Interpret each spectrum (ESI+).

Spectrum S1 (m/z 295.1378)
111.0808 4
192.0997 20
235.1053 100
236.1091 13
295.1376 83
Unknown. It comes off at 1.4 min.

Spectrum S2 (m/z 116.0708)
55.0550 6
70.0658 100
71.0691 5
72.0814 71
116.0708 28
Main product ions: 72.0814 C4H10N+, 70.0658 C4H8N+, 55.0550 C4H7+. Ion C5H10NO2+, likely [M+H]+ of C5H9NO2; structure open. Class: Carboxylic acids and derivatives. It comes off at 0.2 min.
Ranked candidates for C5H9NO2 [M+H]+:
0.33 Proline, O=C(O)C1CCCN1
0.04 2-imino-3-methylbutanoic acid, CC(C)C(=N)C(=O)O
0.03 2-(prop-1-enylamino)acetic acid, CC=CNCC(=O)O
0.60 other

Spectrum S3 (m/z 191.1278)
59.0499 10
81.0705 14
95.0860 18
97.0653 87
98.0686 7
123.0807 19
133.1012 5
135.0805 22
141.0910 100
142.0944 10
Assigned ions: 141.0910 C8H13O2+, 123.0807 C8H11O+, 97.0653 C6H9O+, 95.0860 C7H11+, 81.0705 C6H9+, 59.0499 C3H7O+. Ion C9H19O4+, likely [M+H]+ of C9H18O4; structure open. It comes off at 2.2 min.
Ranked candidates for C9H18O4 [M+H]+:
0.04 2-(methoxymethyl)-4,6-dimethyloxane-3,5-diol, COCC1OC(C)C(O)C(C)C1O
0.04 methyl (6S)-6,8-dihydroxyoctanoate, COC(=O)CCCCC(O)CCO
0.04 2-(methoxymethyl)-5,6-dimethyloxane-3,4-diol, COCC1OC(C)C(C)C(O)C1O
0.88 other

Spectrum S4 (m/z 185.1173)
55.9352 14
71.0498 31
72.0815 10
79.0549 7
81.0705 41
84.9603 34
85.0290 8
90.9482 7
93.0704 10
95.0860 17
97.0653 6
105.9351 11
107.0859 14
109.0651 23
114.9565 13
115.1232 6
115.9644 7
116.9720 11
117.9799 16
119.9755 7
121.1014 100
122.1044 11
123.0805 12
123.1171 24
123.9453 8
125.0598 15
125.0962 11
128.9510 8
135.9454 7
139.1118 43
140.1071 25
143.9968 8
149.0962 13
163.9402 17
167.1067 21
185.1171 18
Fragments: 139.1118 C9H15O+, 121.1014 C9H13+, 81.0705 C6H9+, 71.0498 C4H7O+. The ion is C10H17O3+. It comes off at 2.6 min.

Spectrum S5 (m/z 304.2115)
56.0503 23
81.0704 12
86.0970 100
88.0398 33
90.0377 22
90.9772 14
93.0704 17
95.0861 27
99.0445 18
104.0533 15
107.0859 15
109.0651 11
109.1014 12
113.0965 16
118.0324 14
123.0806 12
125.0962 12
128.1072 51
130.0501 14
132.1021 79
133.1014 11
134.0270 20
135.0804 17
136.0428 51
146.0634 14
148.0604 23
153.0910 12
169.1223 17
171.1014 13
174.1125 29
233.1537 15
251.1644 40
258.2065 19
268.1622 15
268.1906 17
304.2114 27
Peaks explained: 251.1644 C15H23O3+, 132.1021 C6H14NO2+, 128.1072 C7H14NO+, 86.0970 C5H12N+. Ion C15H30NO5+, likely [M+H]+ of C15H29NO5; structure open. Class: Carboxylic acids and derivatives. It comes off at 3.0 min.

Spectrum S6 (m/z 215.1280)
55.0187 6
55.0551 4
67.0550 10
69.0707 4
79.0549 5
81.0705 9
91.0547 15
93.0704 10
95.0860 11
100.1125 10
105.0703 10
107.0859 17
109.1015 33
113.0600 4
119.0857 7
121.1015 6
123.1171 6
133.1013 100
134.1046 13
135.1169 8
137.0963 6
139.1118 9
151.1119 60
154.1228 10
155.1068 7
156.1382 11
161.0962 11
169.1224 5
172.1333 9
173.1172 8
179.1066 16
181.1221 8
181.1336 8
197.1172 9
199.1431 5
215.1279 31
Assigned ions: 151.1119 C10H15O+, 133.1013 C10H13+, 109.1015 C8H13+, 107.0859 C8H11+. The ion is C11H19O4+. It comes off at 3.0 min.

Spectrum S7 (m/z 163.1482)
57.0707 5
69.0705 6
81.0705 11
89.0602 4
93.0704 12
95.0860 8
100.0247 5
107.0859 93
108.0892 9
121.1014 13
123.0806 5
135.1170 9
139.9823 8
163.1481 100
Main product ions: 135.1170 C10H15+, 121.1014 C9H13+, 107.0859 C8H11+, 95.0860 C7H11+, 93.0704 C7H9+, 81.0705 C6H9+. The ion is C12H19+. It comes off at 3.0 min.

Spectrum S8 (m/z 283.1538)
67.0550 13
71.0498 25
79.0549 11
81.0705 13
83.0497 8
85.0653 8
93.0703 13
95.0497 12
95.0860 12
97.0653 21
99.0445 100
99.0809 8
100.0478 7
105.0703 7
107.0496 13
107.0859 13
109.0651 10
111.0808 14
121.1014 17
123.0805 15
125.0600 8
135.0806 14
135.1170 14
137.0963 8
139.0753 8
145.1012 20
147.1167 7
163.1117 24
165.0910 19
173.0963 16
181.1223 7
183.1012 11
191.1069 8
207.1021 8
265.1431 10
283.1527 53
No confident match or formula. It comes off at 3.0 min.

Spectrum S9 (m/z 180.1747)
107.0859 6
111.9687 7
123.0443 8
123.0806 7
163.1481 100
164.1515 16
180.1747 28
Fragment formulas: 163.1481 C12H19+, 107.0859 C8H11+. The ion is C12H22N+. Class: Organonitrogen compounds. It comes off at 3.1 min.

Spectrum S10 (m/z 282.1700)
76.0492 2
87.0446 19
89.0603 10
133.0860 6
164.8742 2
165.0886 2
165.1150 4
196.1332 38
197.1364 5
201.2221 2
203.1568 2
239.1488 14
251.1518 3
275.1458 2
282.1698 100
Fragment formulas: 196.1332 C11H18NO2+, 87.0446 C4H7O2+. The ion is C15H24NO4+. It comes off at 1.0 min.

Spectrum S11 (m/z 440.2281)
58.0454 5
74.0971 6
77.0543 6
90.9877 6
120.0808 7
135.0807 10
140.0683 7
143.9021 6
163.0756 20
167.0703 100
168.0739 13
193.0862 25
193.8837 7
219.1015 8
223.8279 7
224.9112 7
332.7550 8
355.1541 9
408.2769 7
Fragment formulas: 193.0862 C11H13O3+, 167.0703 C9H11O3+, 163.0756 C10H11O2+, 135.0807 C9H11O+. The ion is C22H34NO8+. It comes off at 3.0 min.
Ranked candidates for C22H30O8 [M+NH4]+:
0.16 5,5'-Dimethoxysecoisolariciresinol, COc1cc(CC(CO)C(CO)Cc2cc(OC)c(O)c(OC)c2)cc(OC)c1O
0.84 other

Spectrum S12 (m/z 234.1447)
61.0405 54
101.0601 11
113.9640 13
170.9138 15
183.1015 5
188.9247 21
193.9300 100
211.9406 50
No annotation. It comes off at 0.5 min.

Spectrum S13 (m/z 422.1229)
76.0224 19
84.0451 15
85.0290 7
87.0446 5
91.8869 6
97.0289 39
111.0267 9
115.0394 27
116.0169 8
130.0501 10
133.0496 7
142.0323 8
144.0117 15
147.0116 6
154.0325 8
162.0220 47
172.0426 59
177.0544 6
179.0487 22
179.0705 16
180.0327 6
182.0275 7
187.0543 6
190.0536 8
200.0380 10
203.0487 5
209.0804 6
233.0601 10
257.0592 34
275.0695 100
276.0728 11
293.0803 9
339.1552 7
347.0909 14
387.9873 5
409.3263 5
Peaks explained: 275.0695 C10H15N2O5S+, 172.0426 C7H10NO2S+, 162.0220 C5H8NO3S+, 97.0289 C5H5O2+. Ion C15H24N3O9S+, likely [M+H]+ of C15H23N3O9S; structure open. Class: Carboxylic acids and derivatives. It comes off at 0.4 min.

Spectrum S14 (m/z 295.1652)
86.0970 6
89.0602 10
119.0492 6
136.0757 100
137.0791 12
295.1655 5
Assigned ions: 136.0757 C8H10NO+, 86.0970 C5H12N+. H-Tyr-Leu-OH, CC(C)CC(NC(=O)C(N)Cc1ccc(O)cc1)C(=O)O or a close isomer (C15H22N2O4, [M+H]+). Class: Carboxylic acids and derivatives. It comes off at 2.1 min.
Ranked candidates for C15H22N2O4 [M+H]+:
0.33 H-Tyr-Leu-OH, CC(C)CC(NC(=O)C(N)Cc1ccc(O)cc1)C(=O)O
0.09 H-Tyr-Ile-OH, CCC(C)C(NC(=O)C(N)Cc1ccc(O)cc1)C(=O)O
0.58 other

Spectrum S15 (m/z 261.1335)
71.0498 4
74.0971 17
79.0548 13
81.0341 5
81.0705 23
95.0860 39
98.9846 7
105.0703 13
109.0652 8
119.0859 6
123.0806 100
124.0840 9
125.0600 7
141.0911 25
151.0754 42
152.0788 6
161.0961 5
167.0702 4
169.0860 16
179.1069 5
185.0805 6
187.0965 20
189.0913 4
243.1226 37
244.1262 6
Fragment formulas: 151.0754 C9H11O2+, 123.0806 C8H11O+. Ion C12H21O6+, likely [M+H]+ of C12H20O6; structure open. It comes off at 2.4 min.

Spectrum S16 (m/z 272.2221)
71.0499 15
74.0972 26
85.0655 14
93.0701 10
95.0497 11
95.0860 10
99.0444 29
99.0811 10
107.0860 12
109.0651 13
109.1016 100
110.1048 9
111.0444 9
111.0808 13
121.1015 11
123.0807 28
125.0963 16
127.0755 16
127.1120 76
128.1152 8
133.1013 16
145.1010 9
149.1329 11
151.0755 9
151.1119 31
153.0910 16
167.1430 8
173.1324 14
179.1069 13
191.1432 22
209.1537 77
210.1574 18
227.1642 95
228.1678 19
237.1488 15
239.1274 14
Fragment formulas: 227.1642 C13H23O3+, 109.1016 C8H13+. The ion is C15H30NO3+. It comes off at 2.9 min.

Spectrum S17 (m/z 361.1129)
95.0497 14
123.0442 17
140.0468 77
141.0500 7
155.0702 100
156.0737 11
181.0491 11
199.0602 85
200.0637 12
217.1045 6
Assigned ions: 199.0602 C9H11O5+, 155.0702 C8H11O3+, 123.0442 C7H7O2+. Ion C15H21O10+, likely [M+H]+ of C15H20O10; structure open. Class: Tannins. It comes off at 1.0 min.
Ranked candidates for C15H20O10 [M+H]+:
0.29 Benzoic acid + 1O, 2MeO, O-Hex, COc1cc(C(=O)OC2OC(CO)C(O)C(O)C2O)cc(OC)c1O
0.13 Glucosyringic acid, COc1cc(C(=O)O)cc(OC)c1OC1OC(CO)C(O)C(O)C1O
0.58 other

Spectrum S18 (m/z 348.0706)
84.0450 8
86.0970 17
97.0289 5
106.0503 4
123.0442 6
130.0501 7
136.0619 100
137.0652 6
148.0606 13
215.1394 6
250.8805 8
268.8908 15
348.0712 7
Main product ions: 136.0619 C5H6N5+, 86.0970 C5H12N+. adenosine 5'-monophosphate, Nc1ncnc2c1ncn2C1OC(COP(=O)(O)O)C(O)C1O or a close isomer (C10H14N5O7P, [M+H]+). It comes off at 0.4 min.
Ranked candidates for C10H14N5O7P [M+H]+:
0.45 adenosine 5'-monophosphate, Nc1ncnc2c1ncn2C1OC(COP(=O)(O)O)C(O)C1O
0.12 3'-AMP, Nc1ncnc2c1ncn2C1OC(CO)C(OP(=O)(O)O)C1O
0.10 2'-Adenylic acid, Nc1ncnc2c1ncn2C1OC(CO)C(O)C1OP(=O)(O)O
0.04 7-(5-O-phosphono-ribofuranosyl)-7H-purin-2-amine, N=c1nc2ncn(C3OC(COP(=O)(O)O)C(O)C3O)c2c[nH]1
0.03 9-(5-O-phosphono-ribofuranosyl)-9H-purin-2-amine, Nc1ncc2ncn(C3OC(COP(=O)(O)O)C(O)C3O)c2n1
0.26 other

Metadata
Sample origin: Homo sapiens
MS platform: Q Exactive
Study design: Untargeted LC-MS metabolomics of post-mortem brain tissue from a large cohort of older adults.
Run details: material: brain tissue
Project: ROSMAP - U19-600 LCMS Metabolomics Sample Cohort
Tags: brain
